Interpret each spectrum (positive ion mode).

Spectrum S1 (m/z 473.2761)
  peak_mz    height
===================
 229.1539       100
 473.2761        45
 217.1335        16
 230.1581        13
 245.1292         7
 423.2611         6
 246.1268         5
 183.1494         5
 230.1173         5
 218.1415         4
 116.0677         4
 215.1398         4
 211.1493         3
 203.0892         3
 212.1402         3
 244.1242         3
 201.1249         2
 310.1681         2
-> Ion C25H37N4O5+, likely [M+H]+ of C25H36N4O5; structure open. Likely class: Polypeptides. Confidence 0.94. Observed at 3.2 min.
Peak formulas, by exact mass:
473.2761 = C25H37N4O5+ precursor
423.2611 = C21H35N4O5+ (loss of C4H2)
246.1268 = C18H16N+
230.1173 = C14H16NO2+
229.1539 = C11H21N2O3+
217.1335 = C13H17N2O+
183.1494 = C10H19N2O+
Ranked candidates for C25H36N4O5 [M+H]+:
0.19 CCC(C)C(NC(=O)C1CCCN1C(=O)C(Cc1ccccc1)NC(=O)C1CCCN1)C(=O)O (in silico)
0.03 CC(C)CC(NC(=O)C1CCCN1C(=O)C(Cc1ccccc1)NC(=O)C1CCCN1)C(=O)O (in silico)
0.78 other

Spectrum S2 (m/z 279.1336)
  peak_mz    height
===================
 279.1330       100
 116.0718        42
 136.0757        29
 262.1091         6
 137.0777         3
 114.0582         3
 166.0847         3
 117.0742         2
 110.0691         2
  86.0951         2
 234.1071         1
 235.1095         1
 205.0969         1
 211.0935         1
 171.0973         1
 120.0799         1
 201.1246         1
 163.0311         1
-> Level 3: C14H18N2O4 | [M+H]+ | tyrosyl-proline or isomer | NC(Cc1ccc(O)cc1)C(=O)N1CCCC1C(=O)O. (Organic acids and derivatives / Carboxylic acids and derivatives). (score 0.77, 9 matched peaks). Observed at 0.9 min.
Peak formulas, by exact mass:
279.1330 = C14H19N2O4+ precursor
262.1091 = C14H16NO4+ (loss of NH3)
136.0757 = C8H10NO+
120.0799 = C8H10N+
116.0718 = C5H10NO2+
86.0951 = C5H12N+

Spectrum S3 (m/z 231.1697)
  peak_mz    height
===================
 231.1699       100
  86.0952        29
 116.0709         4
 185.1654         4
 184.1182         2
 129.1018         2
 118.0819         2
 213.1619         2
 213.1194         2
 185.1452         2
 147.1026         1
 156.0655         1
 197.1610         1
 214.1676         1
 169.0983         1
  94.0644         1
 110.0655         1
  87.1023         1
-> Ion C11H23N2O3+, likely [M+H]+ of C11H22N2O3; structure open. Likely class: Carboxylic acids and derivatives. Confidence 0.94. Observed at 0.9 min.
Peak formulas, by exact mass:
231.1699 = C11H23N2O3+ precursor
213.1619 = C11H21N2O2+ (loss of H2O)
185.1654 = C10H21N2O+ (loss of CH2O2)
147.1026 = C7H15O3+ (loss of C4H8N2)
129.1018 = C6H13N2O+
116.0709 = C5H10NO2+
86.0952 = C5H12N+
Ranked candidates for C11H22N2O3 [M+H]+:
0.30 CCCCNCC(=O)NC(C(=O)O)C(C)C
0.12 Leucylvaline, CC(C)CC(N)C(=O)NC(C(=O)O)C(C)C
0.07 H-Ile-Val-OH, CCC(C)C(N)C(=O)NC(C(=O)O)C(C)C
0.04 Valylleucine, CC(C)CC(NC(=O)C(N)C(C)C)C(=O)O
0.47 other

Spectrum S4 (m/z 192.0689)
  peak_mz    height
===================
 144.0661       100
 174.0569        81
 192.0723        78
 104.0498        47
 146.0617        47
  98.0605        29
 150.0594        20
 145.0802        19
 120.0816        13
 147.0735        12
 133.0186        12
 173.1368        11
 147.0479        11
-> N-acetyl-dl-methionine, C7H13NO3S, [M+H]+, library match (level 2). SMILES CSCCC(NC(C)=O)C(=O)O No standard was run, so an isomer is possible. (Organic acids and derivatives / Carboxylic acids and derivatives). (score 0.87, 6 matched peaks). Observed at 1.5 min.
Peak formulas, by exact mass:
174.0569 = C7H12NO2S+ (loss of H2O)
150.0594 = C5H12NO2S+ (loss of C2H2O)
146.0617 = C6H12NOS+ (loss of CH2O2)
144.0661 = C6H10NO3+ (loss of CH4S)
104.0498 = C7H6N+ (loss of H8O3S)
98.0605 = C5H8NO+ (loss of C2H6O2S)

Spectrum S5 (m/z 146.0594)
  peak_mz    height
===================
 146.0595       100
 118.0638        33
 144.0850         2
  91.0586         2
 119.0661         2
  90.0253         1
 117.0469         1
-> Ion formula C9H8NO+; adduct and structure open. Confidence 1.00. Observed at 1.0 min.
Peak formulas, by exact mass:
146.0595 = C9H8NO+ precursor
118.0638 = C8H8N+ (loss of CO)

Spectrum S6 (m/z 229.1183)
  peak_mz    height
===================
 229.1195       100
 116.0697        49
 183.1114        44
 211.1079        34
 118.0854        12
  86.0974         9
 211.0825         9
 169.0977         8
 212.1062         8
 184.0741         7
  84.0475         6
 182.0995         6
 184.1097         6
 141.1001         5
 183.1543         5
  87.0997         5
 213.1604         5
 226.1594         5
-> Ion C10H17N2O4+, likely [M+H]+ of C10H16N2O4; structure open. Likely class: Carboxylic acids and derivatives. Confidence 0.80. Observed at 1.6 min.
Peak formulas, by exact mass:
229.1195 = C10H17N2O4+ precursor
211.1079 = C10H15N2O3+ (loss of H2O)
183.1114 = C9H15N2O2+ (loss of CH2O2)
169.0977 = C8H13N2O2+ (loss of C2H4O2)
118.0854 = C5H12NO2+
116.0697 = C5H10NO2+
86.0974 = C5H12N+

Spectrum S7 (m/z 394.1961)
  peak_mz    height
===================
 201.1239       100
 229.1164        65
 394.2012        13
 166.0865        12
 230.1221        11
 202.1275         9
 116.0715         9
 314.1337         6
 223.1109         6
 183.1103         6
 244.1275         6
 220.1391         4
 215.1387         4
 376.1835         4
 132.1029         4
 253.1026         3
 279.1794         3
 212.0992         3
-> Ion C19H28N3O6+, likely [M+H]+ of C19H27N3O6; structure open. Confidence 0.96. Observed at 2.8 min.
Peak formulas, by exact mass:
394.2012 = C19H28N3O6+ precursor
376.1835 = C19H26N3O5+ (loss of H2O)
314.1337 = C13H20N3O6+ (loss of C6H8)
244.1275 = C10H18N3O4+
229.1164 = C10H17N2O4+
223.1109 = C16H15O+
215.1387 = C10H19N2O3+
201.1239 = C9H17N2O3+
166.0865 = C9H12NO2+
116.0715 = C5H10NO2+
Ranked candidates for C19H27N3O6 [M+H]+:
0.06 Asp-Ile-Phe, CCC(C)C(NC(=O)C(N)CC(=O)O)C(=O)NC(Cc1ccccc1)C(=O)O
0.04 Asp-Leu-Phe, CC(C)CC(NC(=O)C(N)CC(=O)O)C(=O)NC(Cc1ccccc1)C(=O)O
0.90 other

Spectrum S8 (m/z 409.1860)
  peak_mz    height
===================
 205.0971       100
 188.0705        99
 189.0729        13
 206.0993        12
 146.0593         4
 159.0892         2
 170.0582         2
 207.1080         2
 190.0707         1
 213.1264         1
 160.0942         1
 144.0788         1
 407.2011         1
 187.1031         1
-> Ion formula C22H25N4O4+; adduct and structure open. Likely class: Indoles and derivatives. Confidence 0.99. Observed at 0.9 min.
Peak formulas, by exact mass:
205.0971 = C11H13N2O2+
188.0705 = C11H10NO2+

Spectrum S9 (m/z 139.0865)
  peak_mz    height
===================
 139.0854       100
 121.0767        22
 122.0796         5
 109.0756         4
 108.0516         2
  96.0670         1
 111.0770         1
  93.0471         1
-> Ion C7H11N2O+, likely [M+H]+ of C7H10N2O; structure open. Confidence 0.91. Observed at 1.0 min.
Peak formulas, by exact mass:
139.0854 = C7H11N2O+ precursor
121.0767 = C7H9N2+ (loss of H2O)
109.0756 = C6H9N2+ (loss of CH2O)
Ranked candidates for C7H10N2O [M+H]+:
0.26 2-(3-methylpyrazin-2-yl)ethanol, Cc1nccnc1CCO
0.21 2-(6-methylpyrazin-2-yl)ethanol, Cc1cncc(CCO)n1
0.05 2-(5-methylpyrazin-2-yl)ethanol, Cc1cnc(CCO)cn1
0.03 3-(2-methyl-1H-imidazol-5-yl)prop-2-en-1-ol, Cc1ncc(C=CCO)[nH]1
0.45 other

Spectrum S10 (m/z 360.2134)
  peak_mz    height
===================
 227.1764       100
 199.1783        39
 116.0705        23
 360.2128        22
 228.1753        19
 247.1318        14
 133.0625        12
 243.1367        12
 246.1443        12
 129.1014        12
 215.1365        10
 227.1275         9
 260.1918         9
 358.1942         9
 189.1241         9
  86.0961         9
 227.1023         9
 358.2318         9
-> Ion C16H30N3O6+, likely [M+H]+ of C16H29N3O6; structure open. Confidence 0.91. Observed at 1.2 min.
Peak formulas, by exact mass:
360.2128 = C16H30N3O6+ precursor
247.1318 = C15H19O3+
246.1443 = C10H20N3O4+
227.1764 = C12H23N2O2+
227.1275 = C12H19O4+
227.1023 = C10H15N2O4+
215.1365 = C10H19N2O3+
199.1783 = C11H23N2O+
189.1241 = C8H17N2O3+
129.1014 = C6H13N2O+
116.0705 = C5H10NO2+
86.0961 = C5H12N+
Ranked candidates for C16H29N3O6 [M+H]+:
0.11 Leu-Leu-Asp, CC(C)CC(N)C(=O)NC(CC(C)C)C(=O)NC(CC(=O)O)C(=O)O
0.10 Ile-Ile-Asp, CCC(C)C(N)C(=O)NC(C(=O)NC(CC(=O)O)C(=O)O)C(C)CC
0.10 Leu-Ile-Asp, CCC(C)C(NC(=O)C(N)CC(C)C)C(=O)NC(CC(=O)O)C(=O)O
0.10 Ile-Leu-Asp, CCC(C)C(N)C(=O)NC(CC(C)C)C(=O)NC(CC(=O)O)C(=O)O
0.59 other

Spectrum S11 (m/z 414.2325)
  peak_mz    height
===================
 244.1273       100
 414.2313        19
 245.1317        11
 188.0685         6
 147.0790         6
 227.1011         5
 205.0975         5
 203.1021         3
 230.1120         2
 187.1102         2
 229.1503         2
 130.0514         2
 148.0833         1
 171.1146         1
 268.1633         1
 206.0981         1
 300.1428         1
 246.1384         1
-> Ion C18H32N5O6+, likely [M+H]+ of C18H31N5O6; structure open. Likely class: Polypeptides. Confidence 0.99. Observed at 1.2 min.
Peak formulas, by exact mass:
414.2313 = C18H32N5O6+ precursor
227.1011 = C10H15N2O4+
205.0975 = C11H13N2O2+
Ranked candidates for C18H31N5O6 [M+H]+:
0.06 CC(N)C(=O)NC(C(=O)N1CCCC1C(=O)NC(CCC(N)=O)C(=O)O)C(C)C (in silico)
0.06 CCC(C)C(NC(=O)CN)C(=O)N1CCCC1C(=O)NC(CCC(N)=O)C(=O)O (in silico)
0.04 CC(C)CC(NC(=O)CN)C(=O)N1CCCC1C(=O)NC(CCC(N)=O)C(=O)O (in silico)
0.84 other

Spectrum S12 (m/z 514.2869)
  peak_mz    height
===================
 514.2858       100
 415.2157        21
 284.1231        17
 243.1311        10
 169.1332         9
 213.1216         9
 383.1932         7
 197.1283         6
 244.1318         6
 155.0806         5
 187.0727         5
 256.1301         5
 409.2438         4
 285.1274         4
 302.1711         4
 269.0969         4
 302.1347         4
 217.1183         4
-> Ion C23H40N5O8+, likely [M+H]+ of C23H39N5O8; structure open. Confidence 0.94. Observed at 2.3 min.
Peak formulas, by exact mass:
514.2858 = C23H40N5O8+ precursor
415.2157 = C18H31N4O7+ (loss of C5H9NO)
409.2438 = C20H33N4O5+
302.1347 = C12H20N3O6+
284.1231 = C12H18N3O5+
217.1183 = C9H17N2O4+
197.1283 = C10H17N2O2+
187.0727 = C7H11N2O4+
169.1332 = C9H17N2O+
155.0806 = C7H11N2O2+

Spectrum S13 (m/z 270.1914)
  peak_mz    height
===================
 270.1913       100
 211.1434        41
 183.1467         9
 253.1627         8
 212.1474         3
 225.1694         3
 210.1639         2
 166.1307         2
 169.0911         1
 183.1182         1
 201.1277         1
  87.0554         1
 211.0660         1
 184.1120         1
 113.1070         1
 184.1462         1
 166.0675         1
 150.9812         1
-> Ion C12H24N5O2+, likely [M+H]+ of C12H23N5O2; structure open. Likely class: Carboxylic acids and derivatives. Confidence 0.95. Observed at 0.9 min.
Peak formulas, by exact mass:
270.1913 = C12H24N5O2+ precursor
253.1627 = C12H21N4O2+ (loss of NH3)
225.1694 = C11H21N4O+ (loss of CH3NO)
211.1434 = C11H19N2O2+ (loss of CH5N3)
Ranked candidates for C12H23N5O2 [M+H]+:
0.39 cyclo(L-Leu-Arg), CC(C)CC1NC(=O)C(CCCNC(=N)N)NC1=O
0.04 CCC(C)C1NC(=O)C(CCCNC(=N)N)NC1=O (in silico)
0.57 other

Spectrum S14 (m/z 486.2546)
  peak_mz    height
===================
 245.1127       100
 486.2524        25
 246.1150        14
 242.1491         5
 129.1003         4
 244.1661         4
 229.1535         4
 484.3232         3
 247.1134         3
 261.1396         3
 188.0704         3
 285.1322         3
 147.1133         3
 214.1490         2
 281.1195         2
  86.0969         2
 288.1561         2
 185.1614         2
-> Ion C21H36N5O8+, likely [M+H]+ of C21H35N5O8; structure open. Confidence 0.91. Observed at 1.0 min.
Peak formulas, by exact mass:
486.2524 = C21H36N5O8+ precursor
245.1127 = C10H17N2O5+
242.1491 = C11H20N3O3+
Ranked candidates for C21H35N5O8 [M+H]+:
0.10 CC(C)CC(N)C(=O)NC(CCC(N)=O)C(=O)N1CCCC1C(=O)NC(CCC(=O)O)C(=O)O (in silico)
0.07 CCC(C)C(N)C(=O)NC(CCC(N)=O)C(=O)N1CCCC1C(=O)NC(CCC(=O)O)C(=O)O (in silico)
0.83 other

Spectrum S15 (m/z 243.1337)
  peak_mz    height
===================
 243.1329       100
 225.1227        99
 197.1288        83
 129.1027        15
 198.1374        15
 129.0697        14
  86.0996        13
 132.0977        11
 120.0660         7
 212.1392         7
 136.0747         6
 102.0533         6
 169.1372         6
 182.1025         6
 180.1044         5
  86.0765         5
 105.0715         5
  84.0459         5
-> Ion C11H19N2O4+, likely [M+H]+ of C11H18N2O4; structure open. Confidence 0.84. Observed at 2.1 min.
Peak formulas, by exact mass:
243.1329 = C11H19N2O4+ precursor
225.1227 = C11H17N2O3+ (loss of H2O)
197.1288 = C10H17N2O2+ (loss of CH2O2)
136.0747 = C8H10NO+
129.1027 = C6H13N2O+
129.0697 = C10H9+
120.0660 = C4H10NO3+
105.0715 = C8H9+
102.0533 = C4H8NO2+
84.0459 = C4H6NO+
Ranked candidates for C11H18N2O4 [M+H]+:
0.15 Pyroglutamylleucine, CC(C)CC(NC(=O)C1CCC(=O)N1)C(=O)O
0.06 PyroglutamylIsoleucine, CCC(C)C(NC(=O)C1CCC(=O)N1)C(=O)O
0.79 other

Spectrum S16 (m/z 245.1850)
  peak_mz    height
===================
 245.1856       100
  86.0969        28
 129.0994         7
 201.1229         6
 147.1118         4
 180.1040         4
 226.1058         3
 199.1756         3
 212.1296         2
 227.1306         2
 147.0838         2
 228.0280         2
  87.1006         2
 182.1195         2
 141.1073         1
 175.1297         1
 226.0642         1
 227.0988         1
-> Ion C12H25N2O3+, likely [M+H]+ of C12H24N2O3; structure open. Likely class: Carboxylic acids and derivatives. Confidence 0.90. Observed at 1.9 min.
Peak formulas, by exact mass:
245.1856 = C12H25N2O3+ precursor
201.1229 = C9H17N2O3+ (loss of C3H8)
147.1118 = C6H15N2O2+ (loss of C6H10O)
86.0969 = C5H12N+
Ranked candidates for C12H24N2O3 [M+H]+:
0.15 Leucylleucine, CC(C)CC(N)C(=O)NC(CC(C)C)C(=O)O
0.07 H-Leu-Ile-OH, CCC(C)C(NC(=O)C(N)CC(C)C)C(=O)O
0.78 other

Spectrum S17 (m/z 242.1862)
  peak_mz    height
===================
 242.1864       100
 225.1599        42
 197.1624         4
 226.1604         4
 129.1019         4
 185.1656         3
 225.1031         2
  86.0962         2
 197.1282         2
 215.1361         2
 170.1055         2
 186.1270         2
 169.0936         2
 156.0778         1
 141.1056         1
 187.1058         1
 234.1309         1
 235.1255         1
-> Ion formula C12H24N3O2+; adduct and structure open. Confidence 0.99. Observed at 0.8 min.
Peak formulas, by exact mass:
242.1864 = C12H24N3O2+ precursor
225.1599 = C12H21N2O2+ (loss of NH3)
197.1624 = C11H21N2O+ (loss of CH3NO)
197.1282 = C10H17N2O2+ (loss of C2H7N)
185.1656 = C10H21N2O+ (loss of C2H3NO)
129.1019 = C6H13N2O+
86.0962 = C5H12N+

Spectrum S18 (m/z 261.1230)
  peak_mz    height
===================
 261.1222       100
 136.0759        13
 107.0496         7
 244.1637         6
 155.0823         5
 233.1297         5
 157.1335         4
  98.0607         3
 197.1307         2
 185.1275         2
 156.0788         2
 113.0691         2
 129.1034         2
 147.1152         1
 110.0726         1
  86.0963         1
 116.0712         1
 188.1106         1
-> cyclo(tyrosyl-prolyl), O=C1NC(Cc2ccc(O)cc2)C(=O)N2CCCC12 or a close isomer (C14H16N2O3, [M+H]+). Likely class: Carboxylic acids and derivatives. Confidence 1.00. Observed at 1.9 min.
Peak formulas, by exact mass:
261.1222 = C14H17N2O3+ precursor
233.1297 = C13H17N2O2+ (loss of CO)
156.0788 = C11H10N+
155.0823 = C7H11N2O2+
147.1152 = C11H15+
136.0759 = C8H10NO+
129.1034 = C6H13N2O+
116.0712 = C5H10NO2+
113.0691 = C5H9N2O+
107.0496 = C7H7O+
98.0607 = C5H8NO+
86.0963 = C5H12N+
Ranked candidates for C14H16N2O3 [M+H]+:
1.00 cyclo(tyrosyl-prolyl), O=C1NC(Cc2ccc(O)cc2)C(=O)N2CCCC12
0.00 other

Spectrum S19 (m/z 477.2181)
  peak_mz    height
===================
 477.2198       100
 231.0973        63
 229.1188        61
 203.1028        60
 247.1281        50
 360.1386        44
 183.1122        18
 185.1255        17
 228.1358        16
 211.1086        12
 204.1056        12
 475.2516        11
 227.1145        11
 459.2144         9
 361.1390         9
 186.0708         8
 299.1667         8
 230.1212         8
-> Ion C19H33N4O10+, likely [M+H]+ of C19H32N4O10; structure open. Likely class: Polypeptides. Confidence 0.90. Observed at 0.9 min.
Peak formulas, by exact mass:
477.2198 = C19H33N4O10+ precursor
360.1386 = C14H22N3O8+
299.1667 = C12H27O8+
247.1281 = C10H19N2O5+
231.0973 = C9H15N2O5+
229.1188 = C10H17N2O4+
211.1086 = C10H15N2O3+
203.1028 = C8H15N2O4+
186.0708 = C3H12N3O6+
183.1122 = C9H15N2O2+
Ranked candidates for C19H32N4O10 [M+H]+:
0.13 CC(C)C(NC(=O)C(CCC(=O)O)NC(=O)C(CCC(=O)O)NC(=O)C(N)C(C)O)C(=O)O (in silico)
0.87 other

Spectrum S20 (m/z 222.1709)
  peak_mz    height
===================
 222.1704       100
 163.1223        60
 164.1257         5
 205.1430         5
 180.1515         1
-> Ion C11H20N5+, likely [M+H]+ of C11H19N5; structure open. Likely class: Diazines. Confidence 0.98. Observed at 1.9 min.
Peak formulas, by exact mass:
222.1704 = C11H20N5+ precursor
205.1430 = C11H17N4+ (loss of NH3)
163.1223 = C10H15N2+ (loss of CH5N3)

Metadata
Organism: Staphylococcus saprophyticus
Mass spectrometer: maXis
Preparation in this study: Cultures in Tryptic Soy Broth, freeze-thawed to lyse cells, supernatant cleaned with Phree phospholipid removal plate using methanol, dried, resuspended in methanol with internal standard; LC-MS/MS on maXis qTOF.
Material: bacterial culture supernatant extract
Medium: Tryptic Soy Broth
Setting: healthy human skin isolate
Extract: methanol
Data set: Staphylococcus healthy skin isolates
Accession: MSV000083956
